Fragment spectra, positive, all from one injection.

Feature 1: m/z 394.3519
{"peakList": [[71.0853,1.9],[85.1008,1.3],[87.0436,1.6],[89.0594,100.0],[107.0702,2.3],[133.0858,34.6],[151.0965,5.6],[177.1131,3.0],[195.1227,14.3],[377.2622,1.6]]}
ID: Ion C21H48NO5+, likely [M+NH4]+ of C21H44O5; structure open. (p = 0.97). Eluted at 966 s.
Peak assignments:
- m/z 151.0965 C6H15O4+
- m/z 195.1227 C8H19O5+
Candidates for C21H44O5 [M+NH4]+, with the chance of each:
- 2-[2-[2-(2-tridecoxyethoxy)ethoxy]ethoxy]ethanol, CCCCCCCCCCCCCOCCOCCOCCOCCO 0.13
- 2-[2-[2-(2-tridecan-7-yloxyethoxy)ethoxy]ethoxy]ethanol, CCCCCCC(CCCCCC)OCCOCCOCCOCCO 0.06
- CCCCCCCCCCCC(C)OCCOCCOCCOCCO (in silico) 0.04
- other 0.77

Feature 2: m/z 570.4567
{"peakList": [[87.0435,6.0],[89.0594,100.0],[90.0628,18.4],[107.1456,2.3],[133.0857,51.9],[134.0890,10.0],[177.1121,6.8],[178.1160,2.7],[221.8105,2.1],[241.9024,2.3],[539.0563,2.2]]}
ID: Ion C29H64NO9+, likely [M+NH4]+ of C29H60O9; structure open. (p = 0.95). Eluted at 966 s.
Peak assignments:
- m/z 87.0435 C4H7O2+
- m/z 89.0594 C4H9O2+
- m/z 133.0857 C6H13O3+
- m/z 177.1121 C8H17O4+
Candidates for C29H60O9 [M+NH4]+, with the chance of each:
- CCCCCCCCCCCC(C)OCCOCCOCCOCCOCCOCCOCCOCCO 0.26
- CCCCCCCCCCCCCOCCOCCOCCOCCOCCOCCOCCOCCO 0.14
- CCCCCCCCCCC(CC)OCCOCCOCCOCCOCCOCCOCCOCCO (in silico) 0.04
- CCCCCCC(CCCCCC)OCCOCCOCCOCCOCCOCCOCCOCCO (in silico) 0.03
- other 0.53

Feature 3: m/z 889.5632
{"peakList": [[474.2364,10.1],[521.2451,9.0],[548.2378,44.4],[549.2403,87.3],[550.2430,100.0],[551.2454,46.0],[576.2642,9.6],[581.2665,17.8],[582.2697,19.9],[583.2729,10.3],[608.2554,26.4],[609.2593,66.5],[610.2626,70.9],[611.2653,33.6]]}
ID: No annotation. Eluted at 969 s.

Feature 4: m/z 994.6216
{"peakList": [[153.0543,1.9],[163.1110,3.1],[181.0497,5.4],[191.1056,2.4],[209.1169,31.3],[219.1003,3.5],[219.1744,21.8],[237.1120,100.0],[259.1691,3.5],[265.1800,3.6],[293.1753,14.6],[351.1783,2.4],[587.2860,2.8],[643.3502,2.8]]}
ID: Unknown. Eluted at 987 s.

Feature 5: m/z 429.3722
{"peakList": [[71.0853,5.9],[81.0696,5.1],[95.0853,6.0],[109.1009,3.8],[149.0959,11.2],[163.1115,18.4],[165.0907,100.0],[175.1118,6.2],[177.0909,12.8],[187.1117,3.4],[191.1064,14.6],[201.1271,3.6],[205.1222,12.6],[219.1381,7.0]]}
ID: Composition C29H49O2+; not identified further. (p = 0.96). Eluted at 994 s.
Peak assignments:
- m/z 71.0853 C5H11+
- m/z 81.0696 C6H9+
- m/z 95.0853 C7H11+
- m/z 149.0959 C10H13O+
- m/z 163.1115 C11H15O+
- m/z 165.0907 C10H13O2+
- m/z 175.1118 C12H15O+
- m/z 177.0909 C11H13O2+
- m/z 191.1064 C12H15O2+
- m/z 205.1222 C13H17O2+
- m/z 219.1381 C14H19O2+

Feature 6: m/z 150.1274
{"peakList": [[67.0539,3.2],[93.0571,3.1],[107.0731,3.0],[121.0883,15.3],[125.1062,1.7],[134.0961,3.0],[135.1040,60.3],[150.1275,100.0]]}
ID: Composition C10H16N+; not identified further. (p = 1.00). Eluted at 996 s.
Peak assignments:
- m/z 67.0539 C5H7+
- m/z 121.0883 C8H11N+•
- m/z 134.0961 C9H12N+
- m/z 135.1040 C9H13N+•
- m/z 150.1275 C10H16N+ precursor

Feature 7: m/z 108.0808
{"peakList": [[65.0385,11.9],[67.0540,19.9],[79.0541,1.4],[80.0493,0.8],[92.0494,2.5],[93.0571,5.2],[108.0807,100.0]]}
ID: Composition C7H10N+; not identified further. (p = 1.00). Eluted at 1002 s.
Peak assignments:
- m/z 65.0385 C5H5+
- m/z 67.0540 C5H7+
- m/z 79.0541 C6H7+
- m/z 92.0494 C6H6N+
- m/z 93.0571 C6H7N+•
- m/z 108.0807 C7H10N+ precursor

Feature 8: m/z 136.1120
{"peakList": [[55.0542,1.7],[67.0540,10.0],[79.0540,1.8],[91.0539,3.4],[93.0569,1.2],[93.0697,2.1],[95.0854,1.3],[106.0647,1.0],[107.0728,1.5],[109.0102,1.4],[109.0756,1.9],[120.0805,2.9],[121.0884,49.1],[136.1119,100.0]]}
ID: Composition C9H14N+; not identified further. (p = 1.00). Eluted at 1005 s.
Peak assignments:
- m/z 67.0540 C5H7+
- m/z 91.0539 C7H7+
- m/z 93.0697 C7H9+
- m/z 120.0805 C8H10N+
- m/z 121.0884 C8H11N+•
- m/z 136.1119 C9H14N+ precursor

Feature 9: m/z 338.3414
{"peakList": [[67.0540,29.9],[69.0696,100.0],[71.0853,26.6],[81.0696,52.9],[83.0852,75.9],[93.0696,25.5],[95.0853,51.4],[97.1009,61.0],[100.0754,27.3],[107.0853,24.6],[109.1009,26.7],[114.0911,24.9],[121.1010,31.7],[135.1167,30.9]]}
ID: FA 22:1 amide, C22H43NO, [M+H]+ (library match). Eluted at 1008 s.
Peak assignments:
- m/z 67.0540 C5H7+
- m/z 69.0696 C5H9+
- m/z 71.0853 C5H11+
- m/z 81.0696 C6H9+
- m/z 83.0852 C6H11+
- m/z 93.0696 C7H9+
- m/z 95.0853 C7H11+
- m/z 97.1009 C7H13+
- m/z 100.0754 C5H10NO+
- m/z 107.0853 C8H11+
- m/z 109.1009 C8H13+
- m/z 114.0911 C6H12NO+
- m/z 121.1010 C9H13+
- m/z 135.1167 C10H15+

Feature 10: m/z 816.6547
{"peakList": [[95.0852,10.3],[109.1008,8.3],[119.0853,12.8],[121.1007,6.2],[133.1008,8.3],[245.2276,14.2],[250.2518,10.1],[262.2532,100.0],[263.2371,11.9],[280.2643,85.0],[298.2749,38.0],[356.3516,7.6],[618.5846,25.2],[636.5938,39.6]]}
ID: Lipid HexCer 40:1;O4 (C46H89NO10, [M+H]+); chains and positions are not fixed. (p = 0.90). Eluted at 1010 s.
Peak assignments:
- m/z 95.0852 C7H11+
- m/z 109.1008 C8H13+
- m/z 119.0853 C9H11+
- m/z 121.1007 C9H13+
- m/z 133.1008 C10H13+
- m/z 250.2518 C17H32N+
- m/z 262.2532 C18H32N+
- m/z 263.2371 C18H31O+
- m/z 356.3516 C22H46NO2+
- m/z 636.5938 C40H78NO4+

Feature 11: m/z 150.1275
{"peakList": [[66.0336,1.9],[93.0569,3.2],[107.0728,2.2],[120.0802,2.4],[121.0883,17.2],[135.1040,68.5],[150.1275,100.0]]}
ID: Composition C10H16N+; not identified further. (p = 1.00). Eluted at 1026 s.
Peak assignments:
- m/z 121.0883 C8H11N+•
- m/z 135.1040 C9H13N+•
- m/z 150.1275 C10H16N+ precursor

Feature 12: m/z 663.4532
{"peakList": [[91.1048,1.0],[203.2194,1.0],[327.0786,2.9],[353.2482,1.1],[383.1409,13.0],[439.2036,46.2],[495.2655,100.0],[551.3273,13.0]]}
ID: Unassigned. Eluted at 1027 s.

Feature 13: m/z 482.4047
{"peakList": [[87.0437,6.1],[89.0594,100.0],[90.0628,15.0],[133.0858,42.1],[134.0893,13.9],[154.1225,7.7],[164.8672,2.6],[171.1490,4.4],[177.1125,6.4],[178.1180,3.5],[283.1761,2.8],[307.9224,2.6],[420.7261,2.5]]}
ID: Ion C25H56NO7+, likely [M+NH4]+ of C25H52O7; structure open. (p = 0.96). Eluted at 1029 s.
Peak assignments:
- m/z 87.0437 C4H7O2+
- m/z 154.1225 C9H16NO+
Candidates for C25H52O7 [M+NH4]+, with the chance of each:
- CCCCCCCCCCCCCOCCOCCOCCOCCOCCOCCO 0.35
- other 0.65

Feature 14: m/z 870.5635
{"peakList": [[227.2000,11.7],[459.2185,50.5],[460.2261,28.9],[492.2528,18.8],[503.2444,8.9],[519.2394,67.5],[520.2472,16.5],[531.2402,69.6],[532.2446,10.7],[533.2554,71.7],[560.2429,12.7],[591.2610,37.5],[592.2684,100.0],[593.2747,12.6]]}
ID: No confident match or formula. Eluted at 1035 s.

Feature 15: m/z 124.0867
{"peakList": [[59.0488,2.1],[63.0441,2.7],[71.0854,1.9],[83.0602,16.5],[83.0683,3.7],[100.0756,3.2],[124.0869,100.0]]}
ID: Composition C6H10N3+; not identified further. (p = 0.94). Eluted at 1039 s.
Peak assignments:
- m/z 83.0602 C4H7N2+
- m/z 124.0869 C6H10N3+ precursor

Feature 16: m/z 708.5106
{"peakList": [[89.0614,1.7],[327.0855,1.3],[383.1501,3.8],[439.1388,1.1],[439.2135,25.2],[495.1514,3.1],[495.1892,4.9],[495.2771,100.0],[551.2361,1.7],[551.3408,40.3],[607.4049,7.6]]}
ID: Not annotated. Eluted at 1059 s.

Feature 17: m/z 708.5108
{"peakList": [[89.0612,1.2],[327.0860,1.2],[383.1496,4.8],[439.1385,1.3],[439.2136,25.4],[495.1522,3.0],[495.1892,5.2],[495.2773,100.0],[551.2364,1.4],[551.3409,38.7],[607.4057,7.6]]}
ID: Not annotated. Eluted at 1065 s.

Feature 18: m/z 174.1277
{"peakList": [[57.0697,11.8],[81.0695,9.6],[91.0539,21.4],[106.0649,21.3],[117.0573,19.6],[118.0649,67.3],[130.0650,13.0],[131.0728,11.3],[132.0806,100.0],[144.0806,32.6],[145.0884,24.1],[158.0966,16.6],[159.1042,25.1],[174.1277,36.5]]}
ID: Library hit: 2,2,4-Trimethyl-1,2-dihydroquinoline; C12H15N; [M+H]+; CC1=CC(C)(C)Nc2ccccc21. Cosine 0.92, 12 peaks. Eluted at 1067 s.
Peak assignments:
- m/z 57.0697 C4H9+
- m/z 91.0539 C7H7+
- m/z 106.0649 C7H8N+
- m/z 117.0573 C8H7N+•
- m/z 118.0649 C8H8N+
- m/z 130.0650 C9H8N+
- m/z 131.0728 C9H9N+•
- m/z 132.0806 C9H10N+
- m/z 144.0806 C10H10N+
- m/z 145.0884 C10H11N+•
- m/z 158.0966 C11H12N+
- m/z 159.1042 C11H13N+•
- m/z 174.1277 C12H16N+ precursor

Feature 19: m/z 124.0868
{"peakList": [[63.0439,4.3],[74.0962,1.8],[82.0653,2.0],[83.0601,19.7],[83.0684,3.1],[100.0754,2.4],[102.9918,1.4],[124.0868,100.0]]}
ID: Composition C6H10N3+; not identified further. (p = 0.97). Eluted at 1084 s.
Peak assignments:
- m/z 82.0653 C5H8N+
- m/z 83.0601 C4H7N2+
- m/z 124.0868 C6H10N3+ precursor

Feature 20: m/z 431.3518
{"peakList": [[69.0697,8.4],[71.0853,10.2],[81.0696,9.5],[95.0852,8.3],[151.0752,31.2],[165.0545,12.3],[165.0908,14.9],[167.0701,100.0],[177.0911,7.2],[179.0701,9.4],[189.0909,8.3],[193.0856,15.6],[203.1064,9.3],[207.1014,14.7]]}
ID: Composition C28H47O3+; not identified further. Class: Prenol lipids. (p = 0.99). Eluted at 1094 s.
Peak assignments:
- m/z 69.0697 C5H9+
- m/z 71.0853 C5H11+
- m/z 81.0696 C6H9+
- m/z 95.0852 C7H11+
- m/z 151.0752 C9H11O2+
- m/z 165.0545 C9H9O3+
- m/z 165.0908 C10H13O2+
- m/z 167.0701 C9H11O3+
- m/z 177.0911 C11H13O2+
- m/z 179.0701 C10H11O3+
- m/z 189.0909 C12H13O2+
- m/z 193.0856 C11H13O3+
- m/z 203.1064 C13H15O2+
- m/z 207.1014 C12H15O3+

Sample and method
Organism: Piper
Acquired on: Orbitrap ID-X
Preparation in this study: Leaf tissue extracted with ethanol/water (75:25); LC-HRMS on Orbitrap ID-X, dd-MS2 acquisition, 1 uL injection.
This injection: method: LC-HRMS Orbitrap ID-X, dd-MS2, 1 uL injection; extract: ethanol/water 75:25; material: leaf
Dataset: Piper Plants LC-HRMS Screening
